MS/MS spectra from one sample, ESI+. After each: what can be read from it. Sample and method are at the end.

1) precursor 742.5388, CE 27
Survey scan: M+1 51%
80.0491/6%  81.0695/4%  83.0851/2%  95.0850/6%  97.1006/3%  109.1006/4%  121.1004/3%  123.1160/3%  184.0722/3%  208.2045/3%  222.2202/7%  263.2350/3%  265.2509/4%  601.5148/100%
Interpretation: Lipid: PE 36:3 (C41H76NO8P, [M+H]+). Only the total of carbons and double bonds is known. Retention 11.8 min.
Assigned peaks: 80.0491 = C5H6N+ | 81.0695 = C6H9+ | 95.0850 = C7H11+ | 222.2202 = C15H28N+ | 601.5148 = C39H69O4+

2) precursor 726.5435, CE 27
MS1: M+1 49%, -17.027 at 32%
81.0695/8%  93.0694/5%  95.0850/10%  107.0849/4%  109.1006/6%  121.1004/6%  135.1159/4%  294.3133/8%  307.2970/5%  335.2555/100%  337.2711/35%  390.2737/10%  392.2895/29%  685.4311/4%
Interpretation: Composition C41H77NO7P+; not identified further. Retention 11.8 min.
Assigned peaks: 81.0695 = C6H9+ | 93.0694 = C7H9+ | 95.0850 = C7H11+ | 107.0849 = C8H11+ | 109.1006 = C8H13+ | 121.1004 = C9H13+ | 135.1159 = C10H15+ | 294.3133 = C20H40N+ | 307.2970 = C21H39O+ | 335.2555 = C21H35O3+ | 337.2711 = C21H37O3+

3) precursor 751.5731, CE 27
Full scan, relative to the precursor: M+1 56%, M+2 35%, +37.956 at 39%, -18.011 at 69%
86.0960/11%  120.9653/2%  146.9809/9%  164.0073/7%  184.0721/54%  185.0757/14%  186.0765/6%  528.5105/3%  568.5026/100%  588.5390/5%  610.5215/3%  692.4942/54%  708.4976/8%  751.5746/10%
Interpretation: [M+Na]+ of SM 36:2;O2, C41H81N2O6P. Retention 11.7 min.
Assigned peaks: 86.0960 = C5H12N+ | 146.9809 = C2H5NaO4P+ | 164.0073 = C2H8NNaO4P+ | 692.4942 = C38H72NNaO6P+ | 751.5746 = C41H81N2NaO6P+ (precursor)

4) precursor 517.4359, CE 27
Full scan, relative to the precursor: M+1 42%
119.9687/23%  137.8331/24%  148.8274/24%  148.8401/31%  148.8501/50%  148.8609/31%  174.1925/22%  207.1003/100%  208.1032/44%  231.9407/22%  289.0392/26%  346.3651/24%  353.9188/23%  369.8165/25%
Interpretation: Unknown. Retention 11.8 min.

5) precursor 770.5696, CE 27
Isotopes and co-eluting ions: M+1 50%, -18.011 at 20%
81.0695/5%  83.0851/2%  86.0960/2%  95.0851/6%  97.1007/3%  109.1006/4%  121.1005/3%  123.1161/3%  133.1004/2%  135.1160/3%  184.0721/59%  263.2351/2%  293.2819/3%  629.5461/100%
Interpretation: Composition C43H81NO8P+; not identified further. Retention 11.8 min.
Assigned peaks: 81.0695 = C6H9+ | 95.0851 = C7H11+ | 184.0721 = C5H15NO4P+ | 629.5461 = C41H73O4+

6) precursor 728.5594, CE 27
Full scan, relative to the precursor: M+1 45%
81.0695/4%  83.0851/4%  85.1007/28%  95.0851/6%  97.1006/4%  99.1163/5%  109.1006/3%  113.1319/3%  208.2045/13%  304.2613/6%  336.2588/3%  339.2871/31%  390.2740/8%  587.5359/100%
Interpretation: [M+H]+ of PE O-36:3, C41H78NO7P. Retention 11.8 min.
Assigned peaks: 85.1007 = C6H13+ | 95.0851 = C7H11+ | 97.1006 = C7H13+ | 99.1163 = C7H15+ | 208.2045 = C14H26N+ | 304.2613 = C20H34NO+ | 339.2871 = C21H39O3+ | 587.5359 = C39H71O3+

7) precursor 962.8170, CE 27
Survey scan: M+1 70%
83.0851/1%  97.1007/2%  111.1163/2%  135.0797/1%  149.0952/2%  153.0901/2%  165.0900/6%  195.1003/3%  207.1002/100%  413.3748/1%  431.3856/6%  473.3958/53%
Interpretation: alpha-TOCHOPHERYL ACETATE, CC(=O)Oc1c(C)c(C)c2c(c1C)CCC(C)(CCCC(C)CCCC(C)CCCC(C)C)O2 or a close isomer (C31H52O3, [2M+NH4]+). Likely class: Prenol lipids. This ion alone may not settle the call. Retention 11.8 min.
Assigned peaks: 165.0900 = C10H13O2+ | 207.1002 = C12H15O3+ | 431.3856 = C29H51O2+ | 473.3958 = C31H53O3+

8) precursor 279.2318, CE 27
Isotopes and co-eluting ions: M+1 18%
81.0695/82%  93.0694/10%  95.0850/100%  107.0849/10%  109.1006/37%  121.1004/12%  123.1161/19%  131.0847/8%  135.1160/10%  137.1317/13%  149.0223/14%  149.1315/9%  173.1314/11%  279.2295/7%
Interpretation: C18H30O2, seen as [M+H]+: FA 18:3. Double-bond position and branching are not determined. Retention 11.8 min.
Assigned peaks: 81.0695 = C6H9+ | 93.0694 = C7H9+ | 95.0850 = C7H11+ | 107.0849 = C8H11+ | 109.1006 = C8H13+ | 121.1004 = C9H13+ | 123.1161 = C9H15+ | 131.0847 = C10H11+ | 135.1160 = C10H15+ | 137.1317 = C10H17+ | 149.1315 = C11H17+ | 279.2295 = C18H31O2+ (precursor)

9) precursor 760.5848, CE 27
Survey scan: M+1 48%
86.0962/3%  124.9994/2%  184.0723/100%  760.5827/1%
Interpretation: C42H83NO8P+; most likely C42H82NO8P as [M+H]+. No structure assigned. Retention 11.7 min.
Assigned peaks: 184.0723 = C5H15NO4P+ | 760.5827 = C42H83NO8P+ (precursor)

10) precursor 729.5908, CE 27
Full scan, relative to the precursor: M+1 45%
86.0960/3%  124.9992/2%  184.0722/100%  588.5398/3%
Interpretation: [M+H]+ of SM 36:2;O2, C41H81N2O6P. Retention 11.8 min.
Assigned peaks: 184.0722 = C5H15NO4P+

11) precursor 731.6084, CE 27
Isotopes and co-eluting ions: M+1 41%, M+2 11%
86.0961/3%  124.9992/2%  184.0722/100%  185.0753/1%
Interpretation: Composition C41H84N2O6P+; not identified further. Likely class: Sphingolipids. Retention 11.8 min.
Assigned peaks: 184.0722 = C5H15NO4P+

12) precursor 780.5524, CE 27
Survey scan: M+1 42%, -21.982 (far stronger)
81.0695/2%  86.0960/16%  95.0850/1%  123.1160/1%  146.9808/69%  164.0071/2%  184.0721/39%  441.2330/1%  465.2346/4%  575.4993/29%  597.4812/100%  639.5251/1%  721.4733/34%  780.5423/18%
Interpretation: C42H80NNaO8P+; most likely C42H80NO8P as [M+Na]+. No structure assigned. Likely class: Glycerophospholipids. Retention 11.7 min.
Assigned peaks: 86.0960 = C5H12N+ | 146.9808 = C2H5NaO4P+ | 721.4733 = C39H71NaO8P+ | 780.5423 = C42H80NNaO8P+ (precursor)

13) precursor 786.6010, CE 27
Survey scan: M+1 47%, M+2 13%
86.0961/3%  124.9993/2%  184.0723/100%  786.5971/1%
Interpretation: Composition C44H85NO8P+; not identified further. Likely class: Glycerophospholipids. Retention 11.8 min.
Assigned peaks: 184.0723 = C5H15NO4P+ | 786.5971 = C44H85NO8P+ (precursor)

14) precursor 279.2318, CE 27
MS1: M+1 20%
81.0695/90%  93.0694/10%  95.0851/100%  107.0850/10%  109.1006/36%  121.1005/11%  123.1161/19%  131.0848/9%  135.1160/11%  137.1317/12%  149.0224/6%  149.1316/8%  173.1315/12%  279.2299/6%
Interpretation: C18H30O2, seen as [M+H]+: FA 18:3. Compound class: fatty acid. Retention 11.7 min.
Assigned peaks: 81.0695 = C6H9+ | 93.0694 = C7H9+ | 95.0851 = C7H11+ | 107.0850 = C8H11+ | 109.1006 = C8H13+ | 121.1005 = C9H13+ | 123.1161 = C9H15+ | 131.0848 = C10H11+ | 135.1160 = C10H15+ | 137.1317 = C10H17+ | 149.1316 = C11H17+ | 279.2299 = C18H31O2+ (precursor)

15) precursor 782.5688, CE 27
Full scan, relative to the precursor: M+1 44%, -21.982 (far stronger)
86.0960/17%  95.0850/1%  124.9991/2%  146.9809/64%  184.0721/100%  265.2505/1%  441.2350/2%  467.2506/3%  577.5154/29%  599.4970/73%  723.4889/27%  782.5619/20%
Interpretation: Composition C42H82NNaO8P+; not identified further. Likely class: Glycerophospholipids. Retention 11.8 min.
Assigned peaks: 86.0960 = C5H12N+ | 146.9809 = C2H5NaO4P+ | 723.4889 = C39H73NaO8P+ | 782.5619 = C42H82NNaO8P+ (precursor)

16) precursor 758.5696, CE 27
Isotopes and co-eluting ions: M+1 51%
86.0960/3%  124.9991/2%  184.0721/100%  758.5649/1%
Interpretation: [M+H]+ of PC 34:2, C42H80NO8P. Retention 11.7 min.
Assigned peaks: 184.0721 = C5H15NO4P+ | 758.5649 = C42H81NO8P+ (precursor)

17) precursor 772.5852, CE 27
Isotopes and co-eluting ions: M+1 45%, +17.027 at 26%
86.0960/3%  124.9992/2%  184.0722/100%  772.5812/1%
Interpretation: C43H83NO8P+; most likely C43H82NO8P as [M+H]+. No structure assigned. Retention 11.8 min.
Assigned peaks: 184.0722 = C5H15NO4P+ | 772.5812 = C43H83NO8P+ (precursor)

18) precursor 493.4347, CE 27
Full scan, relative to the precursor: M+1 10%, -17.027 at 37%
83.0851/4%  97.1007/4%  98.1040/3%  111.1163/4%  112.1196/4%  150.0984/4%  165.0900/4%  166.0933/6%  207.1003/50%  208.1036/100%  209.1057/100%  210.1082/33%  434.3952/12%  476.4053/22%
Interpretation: No annotation. Retention 11.8 min.

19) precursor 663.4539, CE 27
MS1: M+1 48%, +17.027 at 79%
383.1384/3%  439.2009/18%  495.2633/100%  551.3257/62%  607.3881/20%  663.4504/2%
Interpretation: [M+H]+, C42H63O4P, c1cc(OP(=O)(Oc2ccc(C(C)(C)C)cc2C(C)(C)C)Oc2ccc(C(C)(C)C)cc2C(C)(C)C)c(C(C)(C)C)cc1C(C)(C)C, Tris(2,4-di-tert-butylphenyl)phosphate [level 2]. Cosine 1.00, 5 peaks. Retention 11.8 min.
Assigned peaks: 383.1384 = C22H24O4P+ | 439.2009 = C26H32O4P+ | 495.2633 = C30H40O4P+ | 551.3257 = C34H48O4P+ | 607.3881 = C38H56O4P+ | 663.4504 = C42H64O4P+ (precursor)

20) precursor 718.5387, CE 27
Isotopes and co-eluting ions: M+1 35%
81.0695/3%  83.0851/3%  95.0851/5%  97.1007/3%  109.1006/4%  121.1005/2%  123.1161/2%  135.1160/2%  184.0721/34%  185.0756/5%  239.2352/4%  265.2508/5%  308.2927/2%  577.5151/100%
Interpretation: Composition C39H77NO8P+; not identified further. Retention 11.8 min.
Assigned peaks: 95.0851 = C7H11+ | 184.0721 = C5H15NO4P+ | 265.2508 = C18H33O+ | 577.5151 = C37H69O4+

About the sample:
Sample origin: Helicoverpa armigera
MS platform: Thermo Fusion Tribrid Orbitrap
Sample: treatment: artificial diet with rCanPI-7 protease inhibitor; medium: artificial diet; method: positive mode; time: mid response (12-24 h); material: whole larvae; chromatography: Reversed phase; ACQUITY UPLC HSS T3 (100 x 2.1mm,1.8um)
Dataset: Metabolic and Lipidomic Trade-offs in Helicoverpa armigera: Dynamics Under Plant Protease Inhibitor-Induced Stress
